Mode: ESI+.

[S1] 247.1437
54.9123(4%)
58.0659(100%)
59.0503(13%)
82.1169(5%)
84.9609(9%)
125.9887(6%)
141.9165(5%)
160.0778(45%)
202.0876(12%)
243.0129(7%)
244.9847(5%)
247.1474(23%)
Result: Composition C14H19N2O2+; not identified further. Elutes at 11.3 min.
Annotated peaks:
- 58.0659 C3H8N+
- 59.0503 C3H7O+
- 160.0778 C10H10NO+
- 202.0876 C12H12NO2+
- 247.1474 C14H19N2O2+ precursor

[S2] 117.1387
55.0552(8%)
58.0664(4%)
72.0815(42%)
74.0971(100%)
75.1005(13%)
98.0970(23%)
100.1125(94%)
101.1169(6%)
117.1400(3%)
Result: C6H17N2+; most likely C6H16N2 as [M+H]+. No structure assigned. Elutes at 11.9 min.
Chance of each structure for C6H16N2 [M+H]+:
- N',N'-diethylethane-1,2-diamine, CCN(CC)CCN (13%)
- not listed (87%)
Annotated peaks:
- 55.0552 C4H7+
- 72.0815 C4H10N+
- 74.0971 C4H12N+
- 100.1125 C6H14N+
- 117.1400 C6H17N2+ precursor

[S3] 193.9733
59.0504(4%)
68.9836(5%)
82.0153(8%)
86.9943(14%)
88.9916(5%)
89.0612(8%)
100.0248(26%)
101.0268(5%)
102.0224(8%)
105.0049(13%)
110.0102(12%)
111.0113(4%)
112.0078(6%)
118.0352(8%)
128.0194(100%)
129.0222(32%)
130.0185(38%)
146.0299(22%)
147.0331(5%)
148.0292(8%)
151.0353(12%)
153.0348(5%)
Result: Unknown. Elutes at 10.8 min.

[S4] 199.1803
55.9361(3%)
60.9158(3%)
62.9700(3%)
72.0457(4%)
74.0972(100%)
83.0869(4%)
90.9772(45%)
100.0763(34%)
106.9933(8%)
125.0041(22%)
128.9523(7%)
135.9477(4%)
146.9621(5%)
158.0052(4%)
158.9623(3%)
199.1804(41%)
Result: C11H23N2O+; most likely C11H22N2O as [M+H]+. No structure assigned. Elutes at 11.1 min.
Chance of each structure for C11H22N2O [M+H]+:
- 3-cyclohexyl-1,1-diethylurea, CCN(CC)C(=O)NC1CCCCC1 (36%)
- not listed (64%)
Annotated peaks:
- 74.0972 C4H12N+
- 100.0763 C5H10NO+
- 199.1804 C11H23N2O+ precursor

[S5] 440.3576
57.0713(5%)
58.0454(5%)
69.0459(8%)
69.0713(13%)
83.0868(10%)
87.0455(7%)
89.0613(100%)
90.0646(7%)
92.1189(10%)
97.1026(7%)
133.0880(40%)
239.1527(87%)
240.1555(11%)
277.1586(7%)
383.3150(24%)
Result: Composition C22H50NO7+; not identified further. Elutes at 11.4 min.
Annotated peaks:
- 57.0713 C4H9+
- 69.0713 C5H9+
- 83.0868 C6H11+
- 87.0455 C4H7O2+
- 89.0613 C4H9O2+
- 97.1026 C7H13+

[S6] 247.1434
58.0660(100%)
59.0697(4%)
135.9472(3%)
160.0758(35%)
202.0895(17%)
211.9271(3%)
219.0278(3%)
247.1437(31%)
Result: Composition C14H19N2O2+; not identified further. Likely class: Indoles and derivatives. Elutes at 11.8 min.
Annotated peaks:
- 58.0660 C3H8N+
- 160.0758 C10H10NO+
- 247.1437 C14H19N2O2+ precursor

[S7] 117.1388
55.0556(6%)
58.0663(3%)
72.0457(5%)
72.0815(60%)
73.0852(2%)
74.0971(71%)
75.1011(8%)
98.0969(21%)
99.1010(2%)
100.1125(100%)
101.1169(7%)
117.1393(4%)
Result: C6H17N2+; most likely C6H16N2 as [M+H]+. No structure assigned. Likely class: Organonitrogen compounds. Elutes at 11.5 min.
Chance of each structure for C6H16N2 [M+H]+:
- N',N'-diethylethane-1,2-diamine, CCN(CC)CCN (13%)
- not listed (87%)
Annotated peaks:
- 55.0556 C4H7+
- 72.0815 C4H10N+
- 74.0971 C4H12N+
- 100.1125 C6H14N+
- 117.1393 C6H17N2+ precursor

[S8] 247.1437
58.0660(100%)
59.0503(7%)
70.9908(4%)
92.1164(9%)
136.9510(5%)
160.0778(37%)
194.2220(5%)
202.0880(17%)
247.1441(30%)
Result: Composition C14H19N2O2+; not identified further. Likely class: Indoles and derivatives. Elutes at 11.5 min.
Annotated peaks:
- 58.0660 C3H8N+
- 59.0503 C3H7O+
- 160.0778 C10H10NO+
- 202.0880 C12H12NO2+
- 247.1441 C14H19N2O2+ precursor

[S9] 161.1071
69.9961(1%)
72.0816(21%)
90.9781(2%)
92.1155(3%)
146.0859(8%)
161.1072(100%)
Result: Composition C10H13N2+; not identified further. Elutes at 11.6 min.
Annotated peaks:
- 72.0816 C4H10N+
- 161.1072 C10H13N2+ precursor

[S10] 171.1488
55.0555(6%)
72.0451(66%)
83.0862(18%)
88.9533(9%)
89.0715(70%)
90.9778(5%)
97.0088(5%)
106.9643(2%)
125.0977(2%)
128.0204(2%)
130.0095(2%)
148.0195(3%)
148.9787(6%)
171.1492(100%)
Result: C9H19N2O+; most likely C9H18N2O as [M+H]+. No structure assigned. Elutes at 10.8 min.
Chance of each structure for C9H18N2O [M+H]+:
- 3-Cyclohexyl-1,1-dimethylurea, CN(C)C(=O)NC1CCCCC1 (50%)
- not listed (50%)
Annotated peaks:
- 55.0555 C4H7+
- 72.0451 C3H6NO+
- 83.0862 C6H11+
- 89.0715 C3H9N2O+
- 171.1492 C9H19N2O+ precursor

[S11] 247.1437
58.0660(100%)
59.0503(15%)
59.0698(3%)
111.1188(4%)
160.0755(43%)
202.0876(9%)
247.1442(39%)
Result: Composition C14H19N2O2+; not identified further. Elutes at 11.6 min.
Annotated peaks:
- 58.0660 C3H8N+
- 59.0503 C3H7O+
- 111.1188 C8H15+
- 160.0755 C10H10NO+
- 202.0876 C12H12NO2+
- 247.1442 C14H19N2O2+ precursor

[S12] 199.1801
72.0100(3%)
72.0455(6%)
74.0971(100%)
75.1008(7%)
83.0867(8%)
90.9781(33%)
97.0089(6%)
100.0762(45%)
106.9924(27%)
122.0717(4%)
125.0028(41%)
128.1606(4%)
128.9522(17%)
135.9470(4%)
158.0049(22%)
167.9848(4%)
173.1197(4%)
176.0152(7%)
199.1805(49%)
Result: C11H23N2O+; most likely C11H22N2O as [M+H]+. No structure assigned. Elutes at 10.9 min.
Chance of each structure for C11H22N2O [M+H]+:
- 3-cyclohexyl-1,1-diethylurea, CCN(CC)C(=O)NC1CCCCC1 (36%)
- not listed (64%)
Annotated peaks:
- 72.0455 C3H6NO+
- 74.0971 C4H12N+
- 83.0867 C6H11+
- 100.0762 C5H10NO+
- 199.1805 C11H23N2O+ precursor

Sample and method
Source given for the study: Law enforcement seizures, Powder
Material: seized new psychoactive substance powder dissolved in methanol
Extract: methanol
Project: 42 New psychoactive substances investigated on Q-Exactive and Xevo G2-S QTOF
